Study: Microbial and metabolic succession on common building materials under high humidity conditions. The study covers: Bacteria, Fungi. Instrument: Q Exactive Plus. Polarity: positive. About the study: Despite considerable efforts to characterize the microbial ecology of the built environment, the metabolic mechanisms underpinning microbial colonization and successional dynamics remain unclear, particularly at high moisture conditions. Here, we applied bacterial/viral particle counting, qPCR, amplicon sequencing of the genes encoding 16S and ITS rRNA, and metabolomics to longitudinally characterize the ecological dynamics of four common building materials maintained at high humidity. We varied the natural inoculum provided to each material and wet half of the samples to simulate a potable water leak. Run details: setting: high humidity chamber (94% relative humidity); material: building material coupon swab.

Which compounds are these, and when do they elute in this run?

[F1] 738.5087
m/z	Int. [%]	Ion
114.0549	100	C5H8NO2+
86.0603	93
128.1067	81	C7H14NO+
411.2957	68
58.0658	54
156.1014	47	C8H14NO2+
295.2007	43	C16H27N2O3+
100.1122	40	C6H14N+
326.2422	33
185.1643	31	C10H21N2O+
413.2740	17
310.2120	14	C16H28N3O3+
72.0449	13
341.2168	12
199.1430	11	C10H19N2O2+
182.1170	11	C10H16NO2+
86.0966	11
197.1278	11	C10H17N2O2+
241.1899	10
395.2647	9
280.2386	8	C16H30N3O+
412.2956	8	C25H38N3O2+
Assignment: Formula C37H67N7O8, ion [M+H]+. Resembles Ternatin (CCC(C)C1NC(=O)C(C(O)C(C)C)NC(=O)C(C)N(C)C(=O)C(C)N(C)C(=O)C(CC(C)C)NC(=O)C(CC(C)C)N(C)C(=O)C(C)N(C)C1=O) but not peak for peak; possibly an isomer. RT 9.5 min.

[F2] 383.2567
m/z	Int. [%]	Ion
199.1475	100	C15H19+
201.1629	35	C15H21+
145.1008	23	C11H13+
291.1730	22
347.2364	22	C25H31O+ (2 H2O lost)
114.0914	21
157.1009	19	C12H13+
83.0496	17	C5H7O+
365.2462	13	C25H33O2+ (H2O lost)
95.0859	12	C7H11+
109.1015	11	C8H13+
249.1641	10	C19H21+
309.1841	10	C21H25O2+ (C4H10O lost)
265.1580	10	C19H21O+
171.1172	6	C13H15+
200.1519	6
159.1160	6	C12H15+
305.1913	6
107.0858	6	C8H11+
119.0855	6	C9H11+
197.1325	6	C15H17+
273.1618	5
Assignment: The ion is C25H35O3+. Confidence 1.00. RT 9.9 min.

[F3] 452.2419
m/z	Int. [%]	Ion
173.1320	100	C13H17+
248.0543	62	C12H10NO5+
216.0650	54	C12H10NO3+
276.0858	48	C14H14NO5+
188.0701	43	C11H10NO2+
202.0489	36	C11H8NO3+
434.2331	29	C27H32NO4+ (H2O lost)
220.0602	16	C11H10NO4+
230.0802	16	C13H12NO3+
234.0758	15	C12H12NO4+
266.0650	15
187.1483	14	C14H19+
230.0451	12	C12H8NO4+
262.1075	11	C14H16NO4+
258.0757	10	C14H12NO4+
174.1353	9
248.0918	7	C13H14NO4+
134.0600	5	C8H8NO+
452.2419	4	C27H34NO5+ (precursor)
162.0551	4	C9H8NO2+
388.2268	4
249.0585	4
Assignment: Tentative composition C27H34NO5+. Another ion of the same compound would help confirm this. Confidence 0.79. RT 9.6 min.

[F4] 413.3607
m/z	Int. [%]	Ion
95.0857	100	C7H11+
81.0702	90	C6H9+
109.1011	68	C8H13+
67.0546	61	C5H7+
121.1011	51	C9H13+
396.1421	44
93.0702	31	C7H9+
135.1168	28	C10H15+
97.1015	27	C7H13+
181.0496	17
119.0855	16	C9H11+
83.0857	15	C6H11+
107.0858	15	C8H11+
69.0703	15	C5H9+
79.0546	14	C6H7+
97.0650	13	C6H9O+
123.1168	13	C9H15+
147.1164	13
161.1325	13
377.3437	13
133.1007	12	C10H13+
57.0704	11	C4H9+
Assignment: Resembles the [M+H]+ spectrum of 1,2-dihydroxyheptadec-16-en-4-yl acetate (C=CCCCCCCCCCCCC(CC(O)CO)OC(C)=O, m/z 329.2686); the precursor differs by +C6H12. So [M+H]+ of C25H48O4. Treat the relationship as a lead only. RT 9.4 min.

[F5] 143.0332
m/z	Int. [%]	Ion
125.0233	100	C6H5O3+ (H2O lost)
143.0336	69	C6H7O4+ (precursor)
69.0453	35
97.1012	30
97.0286	29	C5H5O2+ (CH2O2 lost)
55.0548	18	C4H7+ (C2O4 lost)
83.0859	15
97.0651	13
125.0963	12
75.0265	12
85.0653	6
79.0183	6	C5H3O+ (CH2O2 + H2O lost)
69.0341	5	C4H5O+ (C2H2O3 lost)
79.0546	5
59.0497	5	C3H7O+ (C3O3 lost)
83.0498	4
69.0704	4
60.0451	4
71.0496	4
81.0706	4
93.0371	3
112.0297	3
Assignment: C6H7O4+; most likely C6H6O4 as [M+H]+. No structure assigned. Confidence 0.96. RT 10.0 min.
Candidates for C6H6O4 [M+H]+, with the chance of each: 5-hydroxymethyl-2-furancarboxylic acid, O=C(O)c1ccc(CO)o1, p=35% | other, p=65%

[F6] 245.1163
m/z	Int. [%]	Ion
107.0855	100	C8H11+
203.0694	63	C12H11O3+ (C3H6 lost)
221.0799	39
245.1157	28	C15H17O3+ (precursor)
135.0799	27	C9H11O+
69.0340	20	C4H5O+
79.0546	15	C6H7+
135.1169	10
203.1065	9	C13H15O2+ (C2H2O lost)
105.0699	6	C8H9+
111.0441	5	C6H7O2+
95.0859	5	C7H11+
177.0903	5	C11H13O2+ (C4H4O lost)
81.0703	4	C6H9+
147.0798	4
171.1152	4
69.0705	4
91.0546	4
153.9049	3
204.0729	3
161.0591	3
175.0747	3
Assignment: The ion is C15H17O3+. Confidence 1.00. RT 9.2 min.
Candidates for C15H18O4 [M+H-H2O]+, with the chance of each: Cyclogregatin, CCC=CC=CC1(C)OC2=C(C(=O)CC(C)O2)C1=O, p=10% | other, p=90%

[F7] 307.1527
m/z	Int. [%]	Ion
155.0332	100	C7H7O4+
153.1269	83	C10H17O+
97.0648	46	C6H9O+
135.1163	25	C10H15+
83.0131	14	C4H3O2+
233.1165	10	C14H17O3+ (C3H6O2 lost)
69.0701	10	C5H9+
193.0494	9	C10H9O4+
288.2176	9
95.0857	8	C7H11+
191.1070	7	C12H15O2+
302.0630	7
109.1012	7	C8H13+
81.0702	7	C6H9+
201.1258	6
84.8834	6
125.9471	6
72.9196	5
59.9184	5
Assignment: The ion is C17H23O5+. Confidence 1.00. RT 9.2 min.

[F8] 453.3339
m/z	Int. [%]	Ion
127.0751	100	C7H11O2+
297.2182	54
83.0856	52	C6H11+
109.0650	15	C7H9O+
81.0701	14	C6H9+
173.1326	12	C13H17+
99.0802	11	C6H11O+
295.2049	10	C21H27O+
364.8501	9
202.0502	8
314.0400	8
395.4072	7
90.0205	7
113.9339	7
112.9814	6
55.0547	5	C4H7+
Assignment: The ion is C30H45O3+. Confidence 0.97. RT 10.0 min.
Candidates for C30H46O4 [M+H-H2O]+, with the chance of each: CC(=CC(=O)C(C)C1CCC2C3=C(CCC21C)C1(C)CCC(=O)C(C)(C)C1(O)CC3)C(C)(C)O, p=30% | other, p=70%

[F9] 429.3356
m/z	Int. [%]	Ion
411.3252	100	C28H43O2+ (H2O lost)
412.3290	24
175.1118	15	C12H15O+
81.0704	14	C6H9+
109.1012	9	C8H13+
147.1169	9	C11H15+
121.1010	8	C9H13+
269.1899	8	C19H25O+
71.0857	8	C5H11+
69.0705	6	C5H9+
107.0853	6	C8H11+
95.0859	6	C7H11+
267.1748	6
393.3143	6	C28H41O+ (2 H2O lost)
215.1421	5	C15H19O+
133.1007	5	C10H13+
145.1007	5	C11H13+
278.3477	5
91.0546	4	C7H7+
189.1261	4
359.2619	4
227.7519	4
Assignment: The ion is C28H45O3+. Class: Steroids and steroid derivatives. Confidence 1.00. RT 9.6 min.

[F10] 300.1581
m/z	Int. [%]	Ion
258.1482	100	C16H20NO2+ (C2H2O lost)
91.0545	59	C7H7+
214.1583	31	C15H20N+ (C3H2O3 lost)
140.1064	27	C8H14NO+
182.1172	10	C10H16NO2+
259.1522	9
137.0594	5	C8H9O2+
230.1549	5
255.1375	4
226.0977	3
131.0851	3
215.1632	3
75.0264	3
95.0856	3
300.1564	3	C18H22NO3+ (precursor)
106.0371	2
57.0701	2
178.8010	2
113.9317	2
109.1006	2
60.0062	2
Assignment: The ion is C18H22NO3+. Confidence 0.95. RT 9.3 min.

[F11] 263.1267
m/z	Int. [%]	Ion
203.0694	100	C12H11O3+ (C3H8O lost)
107.0855	92	C8H11+
221.0801	56	C12H13O4+ (C3H6 lost)
69.0340	40	C4H5O+
135.0801	32	C9H11O+
175.0747	16	C11H11O2+ (C4H8O2 lost)
177.0911	14	C11H13O2+ (C4H6O2 lost)
245.1164	12	C15H17O3+ (H2O lost)
79.0546	11	C6H7+
161.0595	11	C10H9O2+
203.1064	10	C13H15O2+ (C2H4O2 lost)
204.0735	7
217.1218	3
193.0854	3
108.0890	3
149.0959	3
227.1065	3
91.0544	2
83.0494	2
135.0437	2
147.0796	2
109.0285	2
Assignment: The ion is C15H19O4+. Confidence 1.00. RT 9.2 min.

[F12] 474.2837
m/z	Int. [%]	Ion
125.0231	100	C6H5O3+
358.2358	89	C22H32NO3+
288.1584	77	C17H22NO3+
344.1839	60	C20H26NO4+
195.1010	53	C11H15O3+
474.2837	45	C27H40NO6+ (precursor)
262.1797	25	C16H24NO2+
414.2627	22	C25H36NO4+ (C2H4O2 lost)
220.1686	21	C14H22NO+
359.2399	17
280.1899	16	C16H26NO3+
302.1723	15
289.1621	12
236.1280	11	C13H18NO3+
150.0912	11	C9H12NO+
456.2734	10	C27H38NO5+ (H2O lost)
164.1433	10	C11H18N+
320.1498	10	C17H22NO5+
345.1868	9
330.1689	8	C19H24NO4+
396.2526	8	C25H34NO3+ (C2H6O3 lost)
372.2530	7	C23H34NO3+
Assignment: Formula only (level 4): ion C27H40NO6+; adduct uncertain. RT 9.3 min.

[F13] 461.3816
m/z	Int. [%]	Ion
95.0855	100	C7H11+
81.0701	79	C6H9+
109.1010	58	C8H13+
69.0703	51	C5H9+
67.0547	42	C5H7+
83.0856	34	C6H11+
125.0230	29	C6H5O3+
123.1166	25	C9H15+
121.1009	25	C9H13+
344.2202	25
330.1691	22
274.1436	19
107.0855	18	C8H11+
97.1011	17	C7H13+
93.0702	17	C7H9+
135.1163	10	C10H15+
57.0703	10	C4H9+
345.2230	9
133.1007	9	C10H13+
163.1478	8	C12H19+
71.0857	8	C5H11+
137.1320	8	C10H17+
Assignment: C26H53O6+; most likely C26H52O6 as [M+H]+. No structure assigned. Confidence 0.92. RT 9.5 min.
Candidates for C26H52O6 [M+H]+, with the chance of each: CCCCCCCCCC(O)C(O)CCC(O)C(O)CCCCCCCCCCC(=O)O (in silico), p=9% | 2,16,17,21-tetrahydroxyhexacosanoic acid, CCCCCC(O)CCCC(O)C(O)CCCCCCCCCCCCCC(O)C(=O)O, p=5% | other, p=86%

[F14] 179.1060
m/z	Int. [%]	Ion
179.1061	100	C11H15O2+ (precursor)
81.0702	21	C6H9+ (C5H6O2 lost)
133.1008	15	C10H13+ (CH2O2 lost)
105.0698	15	C8H9+ (C3H6O2 lost)
161.0955	13	C11H13O+ (H2O lost)
89.0599	11
93.0701	10	C7H9+ (C4H6O2 lost)
109.0648	10	C7H9O+ (C4H6O lost)
137.0594	8	C8H9O2+ (C3H6 lost)
91.0545	8	C7H7+ (C4H8O2 lost)
151.1112	7	C10H15O+ (CO lost)
107.0704	5
69.0340	5	C4H5O+
107.0856	5	C8H11+ (C3H4O2 lost)
79.0546	5	C6H7+
119.0489	5	C8H7O+ (C3H8O lost)
123.1165	4	C9H15+ (C2O2 lost)
57.0704	3	C4H9+
163.1322	3
67.0545	3	C5H7+
95.0491	3	C6H7O+ (C5H8O lost)
55.0547	3	C4H7+
Assignment: C11H15O2+; most likely C11H14O2 as [M+H]+. No structure assigned. Confidence 0.79. RT 9.5 min.

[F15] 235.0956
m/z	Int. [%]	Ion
207.1008	100	C12H15O3+ (CO lost)
189.0903	32	C12H13O2+ (CH2O2 lost)
189.1631	12
208.1044	9
217.1064	6
173.0797	4
101.0599	3
161.0959	3
133.1011	3
107.0856	3
190.0941	2
155.0703	2
147.1161	2
159.0648	1
135.1160	1
143.0854	1
171.0804	1
119.0856	1
Assignment: The ion is C13H15O4+. Confidence 0.99. RT 9.7 min.

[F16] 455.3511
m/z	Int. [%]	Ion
127.0751	100	C7H11O2+
83.0859	25	C6H11+
232.0602	20
173.1323	16	C13H17+
81.0702	16	C6H9+
109.1012	16	C8H13+
109.0650	15	C7H9O+
437.3394	14	C30H45O2+ (H2O lost)
200.0708	14
187.1482	13	C14H19+
107.0860	10	C8H11+
281.2247	8	C21H29+
95.0857	8	C7H11+
185.1324	7	C14H17+
99.0804	5	C6H11O+
133.1015	5	C10H13+
227.1781	5	C17H23+
216.0650	5
161.1314	5	C12H17+
55.0547	5	C4H7+
111.0805	5	C7H11O+
175.1475	5	C13H19+
Assignment: The ion is C30H47O3+. Confidence 0.99. RT 9.8 min.

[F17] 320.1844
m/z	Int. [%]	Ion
162.0545	100	C9H8NO2+
274.1794	57	C17H24NO2+ (CH2O2 lost)
320.1856	11	C18H26NO4+ (precursor)
275.1832	7
302.2115	5
161.0600	3
163.0584	3
83.0495	2
93.0702	2
202.8633	2
199.0163	2
81.0703	1
82.9190	1
102.9938	1
Assignment: C18H26NO4+; most likely C18H25NO4 as [M+H]+. No structure assigned. Confidence 0.71. RT 9.6 min.

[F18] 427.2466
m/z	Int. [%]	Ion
243.1738	100	C17H23O+
151.0385	66	C8H7O3+
225.1628	34	C17H21+
215.1785	30	C16H23+
185.1315	23	C14H17+
119.0853	18	C9H11+
175.1482	17	C13H19+
95.0856	16	C7H11+
244.1787	16
377.2107	16	C25H29O3+ (CH6O2 lost)
133.1010	15	C10H13+
183.1169	15	C14H15+
81.0702	13	C6H9+
159.1167	13	C12H15+
145.1009	13	C11H13+
395.2208	13	C25H31O4+ (CH4O lost)
199.1479	13	C15H19+
169.0492	12	C8H9O4+
147.1167	12	C11H15+
171.1169	11	C13H15+
91.0545	11	C7H7+
161.1321	11	C12H17+
Assignment: The ion is C26H35O5+. Confidence 0.99. RT 9.4 min.

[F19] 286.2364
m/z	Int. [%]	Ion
209.1893	100	C14H25O+ (C2H7NO2 lost)
57.0705	30	C4H9+
191.1788	25	C14H23+ (C2H9NO3 lost)
85.0651	17	C5H9O+
135.1165	15	C10H15+
109.1012	10	C8H13+
210.1923	10
255.1943	6	C15H27O3+ (CH5N lost)
75.0266	5
269.0442	4
272.0671	3
237.1848	3
93.0369	3
192.1824	2
107.0855	2
95.0859	2
67.0547	2
208.1765	2
242.2294	1
111.1169	1
Assignment: C16H32NO3+; most likely C16H28O3 as [M+NH4]+. No structure assigned. Confidence 0.94. RT 9.9 min.

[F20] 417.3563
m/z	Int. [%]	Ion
95.0857	100	C7H11+
81.0702	91	C6H9+
109.1011	60	C8H13+
67.0548	49	C5H7+
363.3236	30	C24H43O2+ (3 H2O lost)
123.1170	30	C9H15+
140.0335	29
83.0858	25	C6H11+
69.0703	21	C5H9+
97.1014	21	C7H13+
57.0704	16	C4H9+
135.1166	16	C10H15+
121.1010	16	C9H13+
345.3143	16	C24H41O+ (H8O4 lost)
137.1321	14	C10H17+
83.0496	12	C5H7O+
79.0547	7	C6H7+
71.0859	7	C5H11+
149.1322	7	C11H17+
119.0854	6	C9H11+
93.0702	6	C7H9+
133.1007	6	C10H13+
Assignment: C24H49O5+; most likely C24H48O5 as [M+H]+. No structure assigned. Confidence 0.82. RT 9.6 min.

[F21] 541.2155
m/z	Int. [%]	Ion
230.0803	100	C13H12NO3+
125.0230	83	C6H5O3+
181.0854	83	C10H13O3+
222.1116	76	C12H16NO3+
410.1585	65	C23H24NO6+
250.1061	42	C13H16NO4+
206.1169	25	C12H16NO2+
231.0646	15	C13H11O4+
411.1653	12	C20H27O9+
208.0968	6	C11H14NO3+
114.0913	5	C6H12NO+
231.0842	4
223.1156	4
161.0596	4	C10H9O2+
164.0700	4
493.1432	4
251.1100	4
218.2536	4
232.0953	4
299.8068	3
109.1019	3
69.0341	3
Assignment: The ion is C28H33N2O9+. Confidence 0.95. RT 9.2 min.

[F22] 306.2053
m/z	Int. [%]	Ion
306.2047	100	C18H28NO3+ (precursor)
288.1945	65	C18H26NO2+ (H2O lost)
176.0700	13	C10H10NO2+
161.0591	9	C10H9O2+
289.1980	9
287.2212	6
145.0644	4	C10H9O+
173.0957	4	C12H13O+
227.1430	3	C16H19O+ (C2H9NO2 lost)
147.0800	3	C10H11O+
75.0265	2
245.1527	2
133.0641	2
175.0749	2
107.0492	2
185.0953	1
95.0853	1
93.0368	1
69.0702	1
161.0953	1
177.0731	1
Assignment: C18H28NO3+; most likely C18H27NO3 as [M+H]+. No structure assigned. Confidence 0.85. RT 9.5 min.

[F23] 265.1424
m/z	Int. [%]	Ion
177.0904	100	C11H13O2+ (C4H8O2 lost)
135.0800	78	C9H11O+
229.1215	64	C15H17O2+ (2 H2O lost)
201.1268	38	C14H17O+ (CH2O2 + H2O lost)
173.0955	33	C12H13O+ (C3H8O3 lost)
159.0799	21	C11H11O+
247.1320	20	C15H19O3+ (H2O lost)
71.0496	12	C4H7O+
107.0854	11	C8H11+
178.0937	9
83.0495	8	C5H7O+
149.0955	8	C10H13O+
79.0546	7	C6H7+
109.0647	7	C7H9O+
230.1253	7
136.0834	6
69.0339	6	C4H5O+
219.1371	6	C14H19O2+ (CH2O2 lost)
145.0648	6	C10H9O+
93.0703	5	C7H9+
131.0851	5	C10H11+
204.0725	5
Assignment: The ion is C15H21O4+. Confidence 1.00. RT 9.3 min.

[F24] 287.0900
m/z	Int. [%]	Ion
287.0901	100	C16H15O5+ (precursor)
272.0667	21	C15H12O5+•
229.0489	3	C13H9O4+ (C3H6O lost)
273.0697	2
69.0702	1
119.0851	1
111.1165	1
243.0644	1
75.0263	1
Assignment: C16H15O5+; most likely C16H14O5 as [M+H]+. No structure assigned. Confidence 0.98. RT 9.5 min.
